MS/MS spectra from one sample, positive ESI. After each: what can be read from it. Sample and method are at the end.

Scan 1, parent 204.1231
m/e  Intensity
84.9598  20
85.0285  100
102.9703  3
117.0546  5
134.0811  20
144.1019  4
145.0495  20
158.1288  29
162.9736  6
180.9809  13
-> Composition C9H18NO4+; not identified further. RT 24 s.
Assigned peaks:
- 145.0495 C6H9O4+
- 144.1019 C7H14NO2+
- 134.0811 C5H12NO3+
- 117.0546 C5H9O3+
- 85.0285 C4H5O2+

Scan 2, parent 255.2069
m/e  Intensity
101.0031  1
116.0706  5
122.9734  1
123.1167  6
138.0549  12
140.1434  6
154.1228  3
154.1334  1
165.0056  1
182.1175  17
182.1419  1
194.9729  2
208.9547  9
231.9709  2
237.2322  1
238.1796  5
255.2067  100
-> Composition C14H27N2O2+; not identified further. RT 25 s.
Assigned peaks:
- 255.2067 C14H27N2O2+ precursor
- 238.1796 C14H24NO2+
- 182.1175 C10H16NO2+
- 154.1228 C9H16NO+
- 140.1434 C9H18N+
- 138.0549 C7H8NO2+
- 123.1167 C9H15+
- 116.0706 C5H10NO2+

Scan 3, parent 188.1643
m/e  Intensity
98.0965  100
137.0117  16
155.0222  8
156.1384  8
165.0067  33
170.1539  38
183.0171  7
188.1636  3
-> Composition C10H22NO2+; not identified further. RT 27 s.
Assigned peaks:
- 188.1636 C10H22NO2+ precursor
- 170.1539 C10H20NO+
- 156.1384 C9H18NO+
- 98.0965 C6H12N+

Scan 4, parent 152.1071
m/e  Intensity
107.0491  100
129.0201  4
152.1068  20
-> Composition C9H14NO+; not identified further. RT 28 s.
Assigned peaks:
- 152.1068 C9H14NO+ precursor
- 107.0491 C7H7O+

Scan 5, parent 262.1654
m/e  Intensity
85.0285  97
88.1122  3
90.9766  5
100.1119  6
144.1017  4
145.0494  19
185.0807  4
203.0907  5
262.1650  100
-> Fragments are those of a acylcarnitine. Mass fits CAR 5:0;O, C12H23NO5, as [M+H]+. RT 30 s.
Assigned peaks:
- 262.1650 C12H24NO5+ precursor
- 203.0907 C9H15O5+
- 185.0807 C9H13O4+
- 145.0494 C6H9O4+
- 100.1119 C6H14N+
- 85.0285 C4H5O2+

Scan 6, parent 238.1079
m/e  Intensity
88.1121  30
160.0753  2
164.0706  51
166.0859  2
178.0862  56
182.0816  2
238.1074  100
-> Tentative composition C12H16NO4+. RT 31 s.
Assigned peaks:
- 238.1074 C12H16NO4+ precursor
- 178.0862 C10H12NO2+
- 166.0859 C9H12NO2+
- 164.0706 C9H10NO2+

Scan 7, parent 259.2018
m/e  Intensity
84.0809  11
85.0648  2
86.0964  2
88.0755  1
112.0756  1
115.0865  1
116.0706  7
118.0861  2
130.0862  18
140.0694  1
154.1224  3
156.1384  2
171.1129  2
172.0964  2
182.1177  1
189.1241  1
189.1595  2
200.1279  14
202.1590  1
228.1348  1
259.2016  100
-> Composition C13H27N2O3+; not identified further. Class: Carboxylic acids and derivatives. RT 31 s.
Assigned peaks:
- 259.2016 C13H27N2O3+ precursor
- 200.1279 C10H18NO3+
- 189.1595 C9H21N2O2+
- 182.1177 C10H16NO2+
- 172.0964 C8H14NO3+
- 171.1129 C8H15N2O2+
- 156.1384 C9H18NO+
- 154.1224 C9H16NO+
- 130.0862 C6H12NO2+
- 118.0861 C5H12NO2+
- 116.0706 C5H10NO2+
- 115.0865 C5H11N2O+
- 112.0756 C6H10NO+
- 88.0755 C4H10NO+
- 86.0964 C5H12N+
- 85.0648 C5H9O+
- 84.0809 C5H10N+

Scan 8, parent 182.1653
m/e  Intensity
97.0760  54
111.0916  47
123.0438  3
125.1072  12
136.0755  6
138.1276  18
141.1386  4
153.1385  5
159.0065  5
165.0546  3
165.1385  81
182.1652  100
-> Likely formula C10H19N3 ([M+H]+, ion C10H20N3+). RT 35 s.
Assigned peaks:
- 182.1652 C10H20N3+ precursor
- 165.1385 C10H17N2+
- 153.1385 C9H17N2+
- 141.1386 C8H17N2+
- 138.1276 C9H16N+
- 125.1072 C7H13N2+
- 111.0916 C6H11N2+
- 97.0760 C5H9N2+

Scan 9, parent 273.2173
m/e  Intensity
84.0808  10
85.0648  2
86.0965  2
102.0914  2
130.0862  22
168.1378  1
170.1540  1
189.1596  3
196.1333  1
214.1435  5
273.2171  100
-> Composition C14H29N2O3+; not identified further. Class: Carboxylic acids and derivatives. RT 45 s.
Assigned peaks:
- 273.2171 C14H29N2O3+ precursor
- 214.1435 C11H20NO3+
- 189.1596 C9H21N2O2+
- 170.1540 C10H20NO+
- 168.1378 C10H18NO+
- 130.0862 C6H12NO2+
- 102.0914 C5H12NO+
- 86.0965 C5H12N+
- 85.0648 C5H9O+
- 84.0808 C5H10N+

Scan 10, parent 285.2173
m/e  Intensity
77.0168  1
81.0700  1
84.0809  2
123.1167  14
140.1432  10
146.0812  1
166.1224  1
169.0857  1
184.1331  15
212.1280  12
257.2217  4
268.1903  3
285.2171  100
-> Tentative composition C15H29N2O3+. RT 50 s.
Assigned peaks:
- 285.2171 C15H29N2O3+ precursor
- 268.1903 C15H26NO3+
- 257.2217 C14H29N2O2+
- 212.1280 C11H18NO3+
- 184.1331 C10H18NO2+
- 169.0857 C9H13O3+
- 166.1224 C10H16NO+
- 146.0812 C6H12NO3+
- 140.1432 C9H18N+
- 123.1167 C9H15+
- 84.0809 C5H10N+
- 81.0700 C6H9+

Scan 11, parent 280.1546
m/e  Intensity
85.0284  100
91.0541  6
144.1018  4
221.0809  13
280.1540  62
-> Composition C15H22NO4+; not identified further. Class: Fatty Acyls. RT 134 s.
Assigned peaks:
- 280.1540 C15H22NO4+ precursor
- 221.0809 C12H13O4+
- 91.0541 C7H7+
- 85.0284 C4H5O2+

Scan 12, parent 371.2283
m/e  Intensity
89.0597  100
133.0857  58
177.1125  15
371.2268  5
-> Octaethylene glycol, OCCOCCOCCOCCOCCOCCOCCOCCO; C16H34O9, [M+H]+. No standard was run. Class: Organooxygen compounds. RT 138 s.
Structure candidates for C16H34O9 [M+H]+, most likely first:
- 0.92 Octaethylene glycol, OCCOCCOCCOCCOCCOCCOCCOCCO
- 0.08 something else
Assigned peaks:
- 371.2268 C16H35O9+ precursor
- 177.1125 C8H17O4+
- 133.0857 C6H13O3+
- 89.0597 C4H9O2+

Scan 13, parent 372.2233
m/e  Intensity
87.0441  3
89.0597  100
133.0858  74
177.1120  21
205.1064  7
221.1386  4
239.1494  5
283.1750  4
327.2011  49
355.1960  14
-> Likely formula C15H30O9 ([M+NH4]+, ion C15H34NO9+). Class: Carboxylic acids and derivatives. RT 147 s.
Structure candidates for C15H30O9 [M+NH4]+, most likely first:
- 0.22 O=COCCOCCOCCOCCOCCOCCOCCO (in silico)
- 0.05 O=C(O)CCOCCOCCOCCOCCOCCOCCO
- 0.73 something else
Assigned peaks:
- 355.1960 C15H31O9+
- 327.2011 C14H31O8+
- 283.1750 C12H27O7+
- 239.1494 C10H23O6+
- 177.1120 C8H17O4+
- 133.0858 C6H13O3+
- 89.0597 C4H9O2+

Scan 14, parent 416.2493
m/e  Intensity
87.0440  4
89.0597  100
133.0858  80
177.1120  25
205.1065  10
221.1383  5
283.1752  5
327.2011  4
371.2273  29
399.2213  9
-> Likely formula C17H34O10 ([M+NH4]+, ion C17H38NO10+). RT 153 s.
Structure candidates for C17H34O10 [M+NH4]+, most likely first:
- 0.20 O=COCCOCCOCCOCCOCCOCCOCCOCCO (in silico)
- 0.80 something else
Assigned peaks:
- 399.2213 C17H35O10+
- 371.2273 C16H35O9+
- 327.2011 C14H31O8+
- 283.1752 C12H27O7+
- 221.1383 C10H21O5+
- 205.1065 C9H17O5+
- 177.1120 C8H17O4+
- 133.0858 C6H13O3+
- 89.0597 C4H9O2+
- 87.0440 C4H7O2+

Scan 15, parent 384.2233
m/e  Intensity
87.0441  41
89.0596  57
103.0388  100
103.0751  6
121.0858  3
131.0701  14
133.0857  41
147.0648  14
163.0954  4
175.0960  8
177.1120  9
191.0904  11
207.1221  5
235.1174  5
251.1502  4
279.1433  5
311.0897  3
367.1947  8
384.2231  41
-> Likely formula C16H30O9 ([M+NH4]+, ion C16H34NO9+). RT 155 s.
Structure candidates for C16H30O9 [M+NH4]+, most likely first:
- 0.19 O=C1COCCOCCOCCOCCOCCOCCOCCO1 (in silico)
- 0.81 something else
Assigned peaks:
- 384.2231 C16H34NO9+ precursor
- 367.1947 C16H31O9+
- 279.1433 C12H23O7+
- 235.1174 C10H19O6+
- 207.1221 C9H19O5+
- 191.0904 C8H15O5+
- 177.1120 C8H17O4+
- 175.0960 C8H15O4+
- 163.0954 C7H15O4+
- 147.0648 C6H11O4+
- 133.0857 C6H13O3+
- 131.0701 C6H11O3+
- 103.0751 C5H11O2+
- 103.0388 C4H7O3+
- 89.0596 C4H9O2+
- 87.0441 C4H7O2+

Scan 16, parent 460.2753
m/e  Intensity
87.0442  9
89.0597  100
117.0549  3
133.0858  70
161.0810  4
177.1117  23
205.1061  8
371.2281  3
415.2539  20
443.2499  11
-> Likely formula C19H38O11 ([M+NH4]+, ion C19H42NO11+). Class: Carboxylic acids and derivatives. RT 158 s.
Structure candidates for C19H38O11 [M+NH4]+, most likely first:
- 0.18 O=COCCOCCOCCOCCOCCOCCOCCOCCOCCO (in silico)
- 0.12 O=C(O)CCOCCOCCOCCOCCOCCOCCOCCOCCO
- 0.70 something else
Assigned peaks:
- 443.2499 C19H39O11+
- 415.2539 C18H39O10+
- 205.1061 C9H17O5+
- 177.1117 C8H17O4+
- 133.0858 C6H13O3+
- 89.0597 C4H9O2+
- 87.0442 C4H7O2+

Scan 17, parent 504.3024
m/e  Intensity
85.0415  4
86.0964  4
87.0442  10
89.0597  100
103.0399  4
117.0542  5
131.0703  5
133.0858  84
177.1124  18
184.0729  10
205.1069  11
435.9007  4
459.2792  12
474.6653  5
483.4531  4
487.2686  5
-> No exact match. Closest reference: undecaethylene glycol, OCCOCCOCCOCCOCCOCCOCCOCCOCCOCCOCCO ([M+NH4]+ 520.3328), shifted by -16.0313 (-CH4). Likely C21H42O12, observed as [M+NH4]+. The link is tentative. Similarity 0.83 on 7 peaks. RT 163 s.
Assigned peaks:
- 205.1069 C9H17O5+
- 177.1124 C8H17O4+
- 133.0858 C6H13O3+
- 131.0703 C6H11O3+
- 117.0542 C5H9O3+
- 89.0597 C4H9O2+
- 87.0442 C4H7O2+

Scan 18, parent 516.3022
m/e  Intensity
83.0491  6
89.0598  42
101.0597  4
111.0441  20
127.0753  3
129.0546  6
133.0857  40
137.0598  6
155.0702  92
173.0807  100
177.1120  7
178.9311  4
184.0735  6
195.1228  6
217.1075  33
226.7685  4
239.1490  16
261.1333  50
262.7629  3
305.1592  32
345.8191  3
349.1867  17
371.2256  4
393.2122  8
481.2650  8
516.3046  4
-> Likely formula C22H42O12 ([M+NH4]+, ion C22H46NO12+). RT 171 s.
Structure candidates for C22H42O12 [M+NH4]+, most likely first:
- 0.30 O=C(O)CCCCC(=O)OCCOCCOCCOCCOCCOCCOCCOCCO
- 0.70 something else
Assigned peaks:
- 516.3046 C22H46NO12+ precursor
- 481.2650 C22H41O11+
- 261.1333 C12H21O6+
- 239.1490 C10H23O6+
- 217.1075 C10H17O5+
- 195.1228 C8H19O5+
- 177.1120 C8H17O4+
- 173.0807 C8H13O4+
- 155.0702 C8H11O3+
- 137.0598 C8H9O2+
- 133.0857 C6H13O3+
- 129.0546 C6H9O3+
- 111.0441 C6H7O2+
- 101.0597 C5H9O2+
- 89.0598 C4H9O2+
- 83.0491 C5H7O+

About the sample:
Organism: Tunicata
MS platform: 6545 Q-TOF LC/MS
Preparation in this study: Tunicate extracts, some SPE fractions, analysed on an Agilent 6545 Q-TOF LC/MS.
Method: Agilent 6545 Q-TOF LC/MS
Material: tunicate
Project: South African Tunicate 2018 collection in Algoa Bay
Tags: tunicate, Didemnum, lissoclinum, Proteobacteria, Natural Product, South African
